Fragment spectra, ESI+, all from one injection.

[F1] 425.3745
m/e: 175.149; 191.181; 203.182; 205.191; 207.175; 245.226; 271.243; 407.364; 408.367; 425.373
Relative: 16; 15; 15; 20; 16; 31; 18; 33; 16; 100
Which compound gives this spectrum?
Composition C30H49O+; not identified further. Estimated probability 0.99. RT 8.2 min.
Annotated peaks: 175.149 C13H19+; 191.181 C14H23+; 207.175 C14H23O+; 245.226 C18H29+; 271.243 C20H31+; 407.364 C30H47+ (H2O lost); 425.373 C30H49O+ (precursor)
Ranked candidates for C30H52O3 [M+H-2H2O]+: 0.24 Protopanaxadiol, CC(C)=CCCC(C)(O)C1CCC2(C)C1C(O)CC1C3(C)CCC(O)C(C)(C)C3CCC12C; 0.76 not listed

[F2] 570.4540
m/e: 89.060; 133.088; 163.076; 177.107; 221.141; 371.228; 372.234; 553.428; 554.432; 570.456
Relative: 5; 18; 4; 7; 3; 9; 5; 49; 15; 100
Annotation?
C29H64NO9+; most likely C29H60O9 as [M+NH4]+. No structure assigned. Estimated probability 0.93. RT 6.8 min.
Annotated peaks: 89.060 C4H9O2+; 133.088 C6H13O3+; 163.076 C10H11O2+; 371.228 C16H35O9+; 553.428 C29H61O9+ (NH3 lost)
Ranked candidates for C29H60O9 [M+NH4]+: 0.33 CCCCCCCCCCCCCOCCOCCOCCOCCOCCOCCOCCOCCO; 0.07 CC(C)CCCCCCCCCCOCCOCCOCCOCCOCCOCCOCCOCCO; 0.60 not listed

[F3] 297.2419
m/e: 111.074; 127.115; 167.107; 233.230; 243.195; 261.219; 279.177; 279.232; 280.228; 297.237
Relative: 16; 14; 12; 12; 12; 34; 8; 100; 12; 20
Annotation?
Composition C18H33O3+; not identified further. Estimated probability 0.92. RT 4.9 min.
Annotated peaks: 167.107 C10H15O2+; 243.195 C14H27O3+ (C4H6 lost); 261.219 C18H29O+ (2 H2O lost); 279.232 C18H31O2+ (H2O lost)

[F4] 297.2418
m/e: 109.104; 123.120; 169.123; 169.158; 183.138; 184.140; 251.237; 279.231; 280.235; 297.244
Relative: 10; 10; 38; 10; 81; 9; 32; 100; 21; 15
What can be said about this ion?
C18H33O3+; most likely C18H32O3 as [M+H]+. No structure assigned. Estimated probability 0.86. RT 6.4 min.
Annotated peaks: 169.123 C10H17O2+; 169.158 C11H21O+; 183.138 C11H19O2+; 251.237 C17H31O+ (CH2O2 lost); 279.231 C18H31O2+ (H2O lost)

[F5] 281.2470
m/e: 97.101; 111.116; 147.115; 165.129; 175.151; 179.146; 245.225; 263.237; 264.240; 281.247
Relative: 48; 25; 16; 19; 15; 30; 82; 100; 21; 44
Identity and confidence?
Composition C18H33O2+; not identified further. Class: Fatty Acyls. Estimated probability 1.00. RT 6.1 min.
Annotated peaks: 97.101 C7H13+; 111.116 C8H15+; 147.115 C11H15+; 165.129 C11H17O+; 245.225 C18H29+ (2 H2O lost); 263.237 C18H31O+ (H2O lost); 281.247 C18H33O2+ (precursor)

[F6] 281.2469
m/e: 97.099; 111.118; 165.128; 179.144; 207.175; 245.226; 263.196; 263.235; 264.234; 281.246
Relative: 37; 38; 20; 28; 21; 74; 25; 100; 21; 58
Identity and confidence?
Composition C18H33O2+; not identified further. Class: Fatty Acyls. Estimated probability 1.00. RT 6.2 min.
Annotated peaks: 111.118 C8H15+; 165.128 C11H17O+; 179.144 C12H19O+; 207.175 C14H23O+ (C4H10O lost); 245.226 C18H29+ (2 H2O lost); 263.235 C18H31O+ (H2O lost); 281.246 C18H33O2+ (precursor)

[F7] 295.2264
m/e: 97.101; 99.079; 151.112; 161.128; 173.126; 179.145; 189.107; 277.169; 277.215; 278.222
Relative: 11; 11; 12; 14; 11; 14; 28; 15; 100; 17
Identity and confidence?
Composition C18H31O3+; not identified further. Estimated probability 0.98. RT 4.1 min.
Annotated peaks: 97.101 C7H13+; 151.112 C10H15O+; 277.215 C18H29O2+ (H2O lost)

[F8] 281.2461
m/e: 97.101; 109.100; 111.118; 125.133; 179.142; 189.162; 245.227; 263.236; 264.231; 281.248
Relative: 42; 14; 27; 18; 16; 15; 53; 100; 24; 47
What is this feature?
Composition C18H33O2+; not identified further. Estimated probability 1.00. RT 6.2 min.
Annotated peaks: 97.101 C7H13+; 109.100 C8H13+; 111.118 C8H15+; 125.133 C9H17+; 179.142 C12H19O+; 245.227 C18H29+ (2 H2O lost); 263.236 C18H31O+ (H2O lost); 281.248 C18H33O2+ (precursor)

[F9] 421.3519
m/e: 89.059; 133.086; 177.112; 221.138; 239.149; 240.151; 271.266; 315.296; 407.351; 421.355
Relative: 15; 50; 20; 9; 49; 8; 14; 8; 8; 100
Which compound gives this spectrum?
C23H49O6+; most likely C23H48O6 as [M+H]+. No structure assigned. Estimated probability 0.91. RT 6.6 min.
Annotated peaks: 239.149 C10H23O6+; 271.266 C17H35O2+; 421.355 C23H49O6+ (precursor)
Ranked candidates for C23H48O6 [M+H]+: 0.46 2-[2-[2-[2-(2-tridecoxyethoxy)ethoxy]ethoxy]ethoxy]ethanol, CCCCCCCCCCCCCOCCOCCOCCOCCOCCO; 0.04 CC(C)CC(C)CC(C)CC(C)COCCOCCOCCOCCOCCO; 0.03 CC(C)CC(C)CCCC(C)CCOCCOCCOCCOCCOCCO; 0.47 not listed

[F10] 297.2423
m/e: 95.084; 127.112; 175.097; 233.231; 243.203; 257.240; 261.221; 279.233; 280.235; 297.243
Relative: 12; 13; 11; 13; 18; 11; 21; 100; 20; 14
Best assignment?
Composition C18H33O3+; not identified further. Estimated probability 0.99. RT 4.9 min.
Annotated peaks: 95.084 C7H11+; 127.112 C8H15O+; 261.221 C18H29O+ (2 H2O lost); 279.233 C18H31O2+ (H2O lost); 297.243 C18H33O3+ (precursor)

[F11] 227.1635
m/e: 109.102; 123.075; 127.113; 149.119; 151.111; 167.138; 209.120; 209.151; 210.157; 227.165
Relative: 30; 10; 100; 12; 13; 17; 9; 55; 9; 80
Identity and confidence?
C13H23O3+; most likely C13H22O3 as [M+H]+. No structure assigned. Estimated probability 0.90. RT 2.9 min.
Annotated peaks: 109.102 C8H13+; 127.113 C8H15O+; 151.111 C10H15O+ (C3H8O2 lost); 227.165 C13H23O3+ (precursor)

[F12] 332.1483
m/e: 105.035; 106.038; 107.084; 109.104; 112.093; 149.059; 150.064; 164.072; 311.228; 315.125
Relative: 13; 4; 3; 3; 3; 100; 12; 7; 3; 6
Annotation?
C18H18O5, seen as [M+NH4]+; assigned to Diethylene glycol dibenzoate, O=C(OCCOCCOC(=O)c1ccccc1)c1ccccc1. Class: Benzene and substituted derivatives. Estimated probability 0.93. RT 5.8 min.
Annotated peaks: 105.035 C7H5O+ benzoyl; 149.059 C9H9O2+; 164.072 C9H10NO2+; 315.125 C18H19O5+ (NH3 lost)
Ranked candidates for C18H18O5 [M+NH4]+: 0.93 Diethylene glycol dibenzoate, O=C(OCCOCCOC(=O)c1ccccc1)c1ccccc1; 0.07 not listed

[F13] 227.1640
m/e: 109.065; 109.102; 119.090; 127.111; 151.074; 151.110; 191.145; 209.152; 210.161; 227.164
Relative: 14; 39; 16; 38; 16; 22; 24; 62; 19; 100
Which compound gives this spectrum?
Composition C13H23O3+; not identified further. Estimated probability 0.98. RT 2.9 min.
Annotated peaks: 109.065 C7H9O+; 109.102 C8H13+; 127.111 C8H15O+; 151.110 C10H15O+ (C3H8O2 lost); 191.145 C13H19O+ (2 H2O lost); 209.152 C13H21O2+ (H2O lost); 227.164 C13H23O3+ (precursor)

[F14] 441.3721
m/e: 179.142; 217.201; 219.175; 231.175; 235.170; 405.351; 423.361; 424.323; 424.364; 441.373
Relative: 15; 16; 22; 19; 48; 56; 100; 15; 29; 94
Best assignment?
Composition C30H49O2+; not identified further. Estimated probability 0.99. RT 7.6 min.
Annotated peaks: 179.142 C12H19O+; 219.175 C15H23O+; 231.175 C16H23O+; 235.170 C15H23O2+; 405.351 C30H45+ (2 H2O lost); 423.361 C30H47O+ (H2O lost); 441.373 C30H49O2+ (precursor)

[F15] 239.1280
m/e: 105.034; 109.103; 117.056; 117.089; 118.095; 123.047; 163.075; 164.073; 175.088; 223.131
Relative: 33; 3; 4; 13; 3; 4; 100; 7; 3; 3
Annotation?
C13H19O4+; most likely C13H18O4 as [M+H]+. No structure assigned. Estimated probability 0.97. RT 4.6 min.
Annotated peaks: 105.034 C7H5O+; 117.056 C5H9O3+; 163.075 C10H11O2+ (C3H8O2 lost)
Ranked candidates for C13H18O4 [M+H]+: 0.30 1-(2-hydroxypropoxy)propan-2-yl benzoate, CC(O)COCC(C)OC(=O)c1ccccc1; 0.12 3-(3-hydroxypropoxy)propyl benzoate, O=C(OCCCOCCCO)c1ccccc1; 0.06 2-(2-hydroxypropoxy)propyl benzoate, CC(O)COC(C)COC(=O)c1ccccc1; 0.06 1-(1-hydroxypropan-2-yloxy)propan-2-yl benzoate, CC(CO)OCC(C)OC(=O)c1ccccc1; 0.03 2-(1-hydroxypropan-2-yloxy)propyl benzoate, CC(CO)OC(C)COC(=O)c1ccccc1; 0.43 not listed

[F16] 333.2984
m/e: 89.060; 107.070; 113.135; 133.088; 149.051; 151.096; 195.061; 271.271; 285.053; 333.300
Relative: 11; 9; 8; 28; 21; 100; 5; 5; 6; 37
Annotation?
C19H41O4+; most likely C19H40O4 as [M+H]+. No structure assigned. Estimated probability 0.92. RT 6.8 min.
Annotated peaks: 107.070 C4H11O3+; 151.096 C6H15O4+; 333.300 C19H41O4+ (precursor)
Ranked candidates for C19H40O4 [M+H]+: 0.48 2-[2-(2-tridecoxyethoxy)ethoxy]ethanol, CCCCCCCCCCCCCOCCOCCOCCO; 0.08 2-[2-[2-(11-methyldodecoxy)ethoxy]ethoxy]ethanol, CC(C)CCCCCCCCCCOCCOCCOCCO; 0.44 not listed

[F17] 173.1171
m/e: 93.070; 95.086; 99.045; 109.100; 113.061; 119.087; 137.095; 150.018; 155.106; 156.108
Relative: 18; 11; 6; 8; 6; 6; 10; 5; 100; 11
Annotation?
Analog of delta-Decalactone (CCCCCC1CCCC(=O)O1); mass difference +1.9793, +O -CH2. That gives C9H16O3 ([M+H]+). The scaffold is a hypothesis. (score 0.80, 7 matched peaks). RT 3.7 min.
Annotated peaks: 93.070 C7H9+ (C2H8O3 lost); 95.086 C7H11+ (C2H6O3 lost); 99.045 C5H7O2+ (C4H10O lost); 109.100 C8H13+ (CH2O2 + H2O lost); 137.095 C9H13O+ (2 H2O lost); 155.106 C9H15O2+ (H2O lost)

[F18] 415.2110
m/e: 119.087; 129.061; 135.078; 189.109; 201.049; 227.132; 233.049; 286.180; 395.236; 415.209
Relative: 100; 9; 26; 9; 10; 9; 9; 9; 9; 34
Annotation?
Composition C24H31O6+; not identified further. Estimated probability 0.92. RT 5.2 min.
Annotated peaks: 119.087 C9H11+; 415.209 C24H31O6+ (precursor)

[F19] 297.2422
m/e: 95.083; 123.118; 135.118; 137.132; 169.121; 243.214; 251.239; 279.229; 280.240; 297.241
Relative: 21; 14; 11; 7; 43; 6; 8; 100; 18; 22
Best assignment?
Composition C18H33O3+; not identified further. Estimated probability 1.00. RT 6.3 min.
Annotated peaks: 123.118 C9H15+; 135.118 C10H15+; 137.132 C10H17+; 169.121 C10H17O2+; 251.239 C17H31O+ (CH2O2 lost); 279.229 C18H31O2+ (H2O lost); 297.241 C18H33O3+ (precursor)

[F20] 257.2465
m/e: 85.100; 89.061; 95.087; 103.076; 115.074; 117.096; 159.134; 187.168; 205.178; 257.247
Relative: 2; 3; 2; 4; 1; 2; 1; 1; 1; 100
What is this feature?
Composition C16H33O2+; not identified further. Estimated probability 0.99. RT 7.6 min.
Annotated peaks: 85.100 C6H13+; 95.087 C7H11+; 103.076 C5H11O2+; 115.074 C6H11O2+; 187.168 C11H23O2+ (C5H10 lost); 257.247 C16H33O2+ (precursor)
Ranked candidates for C16H32O2 [M+H]+: 0.12 Methyl pentadecanoate, CCCCCCCCCCCCCCC(=O)OC; 0.03 9,13-dimethyltetradecanoic acid, CC(C)CCCC(C)CCCCCCCC(=O)O; 0.85 not listed

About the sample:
Organism or sample type: Homo sapiens
Acquired on: maXis
Preparation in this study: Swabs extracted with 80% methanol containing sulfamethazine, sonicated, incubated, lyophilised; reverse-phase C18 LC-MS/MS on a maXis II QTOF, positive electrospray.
Material: skin swab
Extract: 80% methanol
Treatment: decomposition of donor body outdoors
Clinical group: deceased
Method: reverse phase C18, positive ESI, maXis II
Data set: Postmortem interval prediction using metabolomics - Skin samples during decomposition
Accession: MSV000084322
